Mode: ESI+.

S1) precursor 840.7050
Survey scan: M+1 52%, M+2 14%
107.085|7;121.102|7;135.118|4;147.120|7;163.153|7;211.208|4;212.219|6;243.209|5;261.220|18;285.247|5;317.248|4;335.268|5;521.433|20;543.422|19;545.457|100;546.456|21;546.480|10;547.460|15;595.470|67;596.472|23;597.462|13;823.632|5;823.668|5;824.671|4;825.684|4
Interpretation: Lipid: TG 50:6 (C53H90O6, [M+NH4]+). Sum composition; the individual chains are not resolved. Observed at 7.5 min. Collision energy 20.
Fragment ions: 595.470 C39H63O4+; 546.480 C39H62O+•; 545.457 C35H61O4+; 521.433 C36H57O2+; 317.248 C21H33O2+; 261.220 C18H29O+; 135.118 C10H15+; 121.102 C9H13+; 107.085 C8H11+

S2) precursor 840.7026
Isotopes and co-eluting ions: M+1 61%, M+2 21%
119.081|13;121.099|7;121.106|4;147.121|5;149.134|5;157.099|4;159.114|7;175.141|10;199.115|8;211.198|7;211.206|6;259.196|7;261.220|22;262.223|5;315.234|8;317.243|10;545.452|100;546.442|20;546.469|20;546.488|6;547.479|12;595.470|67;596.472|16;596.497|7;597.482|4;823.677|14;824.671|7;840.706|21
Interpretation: Level 3: TG 50:6 | C53H90O6 | [M+NH4]+. Sum composition; the individual chains are not resolved. Observed at 7.5 min. Collision energy 20.
Fragment ions: 840.706 precursor; 823.677 C53H91O6+ (NH3 lost); 595.470 C39H63O4+; 546.488 C35H64NO3+; 211.206 C14H27O+

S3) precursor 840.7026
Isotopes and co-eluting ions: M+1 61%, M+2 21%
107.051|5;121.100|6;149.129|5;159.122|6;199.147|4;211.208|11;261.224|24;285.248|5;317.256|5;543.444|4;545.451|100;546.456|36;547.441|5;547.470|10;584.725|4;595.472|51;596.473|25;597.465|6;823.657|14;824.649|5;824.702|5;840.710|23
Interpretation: [M+NH4]+ of TG 50:6, C53H90O6 (rule-based lipid annotation). Observed at 7.5 min. Collision energy 20.
Fragment ions: 840.710 precursor; 595.472 C39H63O4+; 547.470 C35H63O4+; 543.444 C35H59O4+; 199.147 C15H19+; 121.100 C9H13+

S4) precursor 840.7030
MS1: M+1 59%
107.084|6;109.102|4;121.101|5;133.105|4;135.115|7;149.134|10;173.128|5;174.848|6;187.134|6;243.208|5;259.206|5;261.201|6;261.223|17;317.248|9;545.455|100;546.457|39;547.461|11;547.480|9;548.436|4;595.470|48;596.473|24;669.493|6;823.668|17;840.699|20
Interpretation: triacylglycerol; TG 50:6; C53H90O6; [M+NH4]+. Observed at 7.5 min. Collision energy 20.
Fragment ions: 840.699 precursor; 595.470 C39H63O4+; 545.455 C35H61O4+; 317.248 C21H33O2+; 261.223 C18H29O+; 259.206 C18H27O+; 121.101 C9H13+; 109.102 C8H13+

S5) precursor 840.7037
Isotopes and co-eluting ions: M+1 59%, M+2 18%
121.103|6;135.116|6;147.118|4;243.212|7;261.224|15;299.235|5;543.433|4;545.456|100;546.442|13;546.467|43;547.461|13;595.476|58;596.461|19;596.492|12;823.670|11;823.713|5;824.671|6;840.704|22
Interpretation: Level 3: TG 50:6 | C53H90O6 | [M+NH4]+. Sum composition; the individual chains are not resolved. Observed at 7.5 min. Collision energy 20.
Fragment ions: 840.704 precursor; 596.492 C35H66NO6+; 547.461 C34H61NO4+•; 546.467 C35H62O4+•; 545.456 C35H61O4+; 299.235 C21H31O+; 243.212 C18H27+; 147.118 C11H15+; 135.116 C10H15+

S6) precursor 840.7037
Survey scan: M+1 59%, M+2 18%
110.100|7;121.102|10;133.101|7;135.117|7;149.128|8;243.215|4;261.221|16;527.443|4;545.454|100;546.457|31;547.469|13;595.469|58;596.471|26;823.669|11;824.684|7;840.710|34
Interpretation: The ion is C53H94NO6+. Class: Glycerolipids. Confidence 0.99. Observed at 7.5 min. Collision energy 20.
Fragment ions: 840.710 precursor; 595.469 C39H63O4+; 545.454 C35H61O4+; 527.443 C35H59O3+; 261.221 C18H29O+; 135.117 C10H15+; 133.101 C10H13+

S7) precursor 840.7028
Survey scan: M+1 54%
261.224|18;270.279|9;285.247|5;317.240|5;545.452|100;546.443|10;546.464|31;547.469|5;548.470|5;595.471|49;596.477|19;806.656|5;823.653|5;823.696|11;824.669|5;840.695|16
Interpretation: triacylglycerol; TG 50:6; C53H90O6; [M+NH4]+. Sum composition; the individual chains are not resolved. Observed at 7.5 min. Collision energy 20.
Fragment ions: 595.471 C39H63O4+; 546.464 C35H62O4+•; 270.279 C17H36NO+

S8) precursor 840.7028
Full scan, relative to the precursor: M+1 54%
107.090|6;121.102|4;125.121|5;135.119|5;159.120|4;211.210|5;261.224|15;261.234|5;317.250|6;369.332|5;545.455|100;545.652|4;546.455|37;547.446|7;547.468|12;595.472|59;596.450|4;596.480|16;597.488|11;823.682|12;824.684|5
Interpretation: The ion is C53H94NO6+. Confidence 0.99. Observed at 7.5 min. Collision energy 20.
Fragment ions: 823.682 C53H91O6+ (NH3 lost); 597.488 C39H65O4+; 596.480 C39H64O4+•; 595.472 C39H63O4+; 546.455 C34H60NO4+; 545.455 C35H61O4+

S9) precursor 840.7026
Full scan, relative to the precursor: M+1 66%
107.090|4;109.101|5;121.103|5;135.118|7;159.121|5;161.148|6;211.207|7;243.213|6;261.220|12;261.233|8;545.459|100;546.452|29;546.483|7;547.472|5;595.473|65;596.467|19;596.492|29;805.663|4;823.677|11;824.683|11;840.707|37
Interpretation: The ion is C53H94NO6+. Confidence 0.99. Observed at 7.5 min. Collision energy 20.
Fragment ions: 840.707 precursor; 823.677 C53H91O6+ (NH3 lost); 596.492 C35H66NO6+; 596.467 C38H62NO4+; 595.473 C39H63O4+; 547.472 C35H63O4+; 546.452 C34H60NO4+; 545.459 C35H61O4+; 261.220 C18H29O+; 211.207 C14H27O+; 109.101 C8H13+

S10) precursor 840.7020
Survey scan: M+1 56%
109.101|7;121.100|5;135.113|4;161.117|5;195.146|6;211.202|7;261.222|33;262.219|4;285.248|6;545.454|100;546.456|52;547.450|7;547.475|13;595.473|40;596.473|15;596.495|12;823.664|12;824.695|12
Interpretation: triacylglycerol; TG 50:6; C53H90O6; [M+NH4]+. Observed at 7.5 min. Collision energy 20.
Fragment ions: 595.473 C39H63O4+; 545.454 C35H61O4+; 261.222 C18H29O+; 161.117 C8H17O3+; 121.100 C9H13+; 109.101 C8H13+

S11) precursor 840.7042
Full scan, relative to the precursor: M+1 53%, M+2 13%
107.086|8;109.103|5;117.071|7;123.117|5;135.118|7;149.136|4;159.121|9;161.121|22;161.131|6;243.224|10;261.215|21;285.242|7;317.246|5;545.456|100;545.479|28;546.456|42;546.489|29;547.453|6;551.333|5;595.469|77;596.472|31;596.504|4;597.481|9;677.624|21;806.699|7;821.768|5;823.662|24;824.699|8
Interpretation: The ion is C53H94NO6+. Confidence 0.99. Observed at 7.6 min. Collision energy 20.
Fragment ions: 677.624 C47H81O2+; 596.504 C39H66NO3+; 595.469 C39H63O4+; 546.489 C35H64NO3+; 545.479 C32H65O6+; 545.456 C35H61O4+; 317.246 C21H33O2+; 285.242 C17H33O3+; 123.117 C9H15+; 117.071 C9H9+; 107.086 C8H11+

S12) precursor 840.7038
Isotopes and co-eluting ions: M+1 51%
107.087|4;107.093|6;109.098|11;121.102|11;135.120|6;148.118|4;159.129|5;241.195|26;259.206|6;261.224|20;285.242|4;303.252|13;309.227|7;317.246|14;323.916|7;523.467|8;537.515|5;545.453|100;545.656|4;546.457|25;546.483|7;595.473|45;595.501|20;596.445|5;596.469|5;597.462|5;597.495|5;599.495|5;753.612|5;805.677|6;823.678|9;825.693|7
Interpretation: [M+NH4]+ of TG 50:6, C53H90O6 (rule-based lipid annotation). Observed at 7.6 min. Collision energy 20.
Fragment ions: 823.678 C53H91O6+ (NH3 lost); 596.469 C38H62NO4+; 595.473 C39H63O4+; 317.246 C21H33O2+; 309.227 C15H33O6+; 303.252 C17H35O4+; 285.242 C17H33O3+; 259.206 C18H27O+; 241.195 C18H25+; 121.102 C9H13+

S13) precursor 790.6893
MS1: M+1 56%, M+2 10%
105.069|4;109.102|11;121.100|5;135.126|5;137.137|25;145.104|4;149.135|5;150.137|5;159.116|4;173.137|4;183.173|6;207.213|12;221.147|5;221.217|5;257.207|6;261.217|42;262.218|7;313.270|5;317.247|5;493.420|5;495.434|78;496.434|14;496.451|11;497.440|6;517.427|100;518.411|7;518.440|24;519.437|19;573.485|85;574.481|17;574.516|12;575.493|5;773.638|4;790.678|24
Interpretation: The ion is C49H92NO6+. Confidence 0.99. Observed at 7.6 min. Collision energy 20.
Fragment ions: 574.481 C36H64NO4+; 573.485 C37H65O4+; 518.440 C29H60NO6+; 517.427 C33H57O4+; 496.434 C30H58NO4+; 317.247 C21H33O2+; 159.116 C12H15+; 109.102 C8H13+; 105.069 C8H9+

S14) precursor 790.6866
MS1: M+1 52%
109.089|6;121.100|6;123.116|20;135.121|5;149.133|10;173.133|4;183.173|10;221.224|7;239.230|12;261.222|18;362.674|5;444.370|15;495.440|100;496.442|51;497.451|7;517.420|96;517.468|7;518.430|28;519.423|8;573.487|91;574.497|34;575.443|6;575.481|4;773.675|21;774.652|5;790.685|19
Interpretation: Ion C49H92NO6+, likely [M+NH4]+ of C49H88O6; structure open. Confidence 0.93. Observed at 7.6 min. Collision energy 20.
Fragment ions: 790.685 precursor; 574.497 C37H66O4+•; 573.487 C37H65O4+; 518.430 C33H58O4+•; 495.440 C31H59O4+; 444.370 C25H50NO5+; 261.222 C18H29O+; 173.133 C13H17+; 149.133 C11H17+

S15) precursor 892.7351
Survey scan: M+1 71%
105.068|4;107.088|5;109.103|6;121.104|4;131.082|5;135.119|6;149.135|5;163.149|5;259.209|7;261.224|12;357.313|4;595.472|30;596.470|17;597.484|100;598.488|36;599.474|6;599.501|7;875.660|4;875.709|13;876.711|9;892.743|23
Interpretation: triacylglycerol; TG 54:8; C57H94O6; [M+NH4]+. Sum composition; the individual chains are not resolved. Observed at 7.6 min. Collision energy 20.
Fragment ions: 892.743 precursor; 876.711 C56H94NO6+ (CH4 lost); 875.709 C57H95O6+ (NH3 lost); 599.501 C39H67O4+; 596.470 C38H62NO4+; 595.472 C39H63O4+; 163.149 C12H19+

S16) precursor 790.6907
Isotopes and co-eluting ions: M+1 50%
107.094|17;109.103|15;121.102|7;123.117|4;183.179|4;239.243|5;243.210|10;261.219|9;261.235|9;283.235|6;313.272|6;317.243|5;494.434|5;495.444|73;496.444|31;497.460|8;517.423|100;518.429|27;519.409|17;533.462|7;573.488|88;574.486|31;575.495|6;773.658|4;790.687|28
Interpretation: The ion is C49H92NO6+. Confidence 0.98. Observed at 7.6 min. Collision energy 20.
Fragment ions: 790.687 precursor; 574.486 C36H64NO4+; 573.488 C37H65O4+; 517.423 C33H57O4+; 495.444 C31H59O4+; 313.272 C19H37O3+; 243.210 C18H27+; 123.117 C9H15+; 121.102 C9H13+

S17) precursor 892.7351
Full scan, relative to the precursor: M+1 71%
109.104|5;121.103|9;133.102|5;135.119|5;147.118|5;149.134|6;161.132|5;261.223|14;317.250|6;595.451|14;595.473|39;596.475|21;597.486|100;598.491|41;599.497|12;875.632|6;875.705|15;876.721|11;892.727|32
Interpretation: triacylglycerol; TG 54:8; C57H94O6; [M+NH4]+. Sum composition; the individual chains are not resolved. Observed at 7.7 min. Collision energy 20.
Fragment ions: 876.721 C57H96O6+•; 597.486 C39H65O4+; 595.473 C39H63O4+; 261.223 C18H29O+; 161.132 C12H17+

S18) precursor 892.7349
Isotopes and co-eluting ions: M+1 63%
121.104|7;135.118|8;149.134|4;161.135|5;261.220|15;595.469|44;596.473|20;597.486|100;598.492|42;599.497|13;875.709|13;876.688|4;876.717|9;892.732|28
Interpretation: [M+NH4]+ of TG 54:8, C57H94O6 (rule-based lipid annotation). Only the total of carbons and double bonds is known. Observed at 7.7 min. Collision energy 20.
Fragment ions: 892.732 precursor; 875.709 C57H95O6+ (NH3 lost); 597.486 C39H65O4+; 595.469 C39H63O4+; 261.220 C18H29O+; 135.118 C10H15+

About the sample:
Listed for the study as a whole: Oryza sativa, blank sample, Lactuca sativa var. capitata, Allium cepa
MS platform: Waters Xevo G2 Q-Tof
Sample metadata: organism: Zea mays subsp. Mays; cultivar: Superior corn; tissue: leaf, stem; growth med: soil (promix and vermiculite)
Project: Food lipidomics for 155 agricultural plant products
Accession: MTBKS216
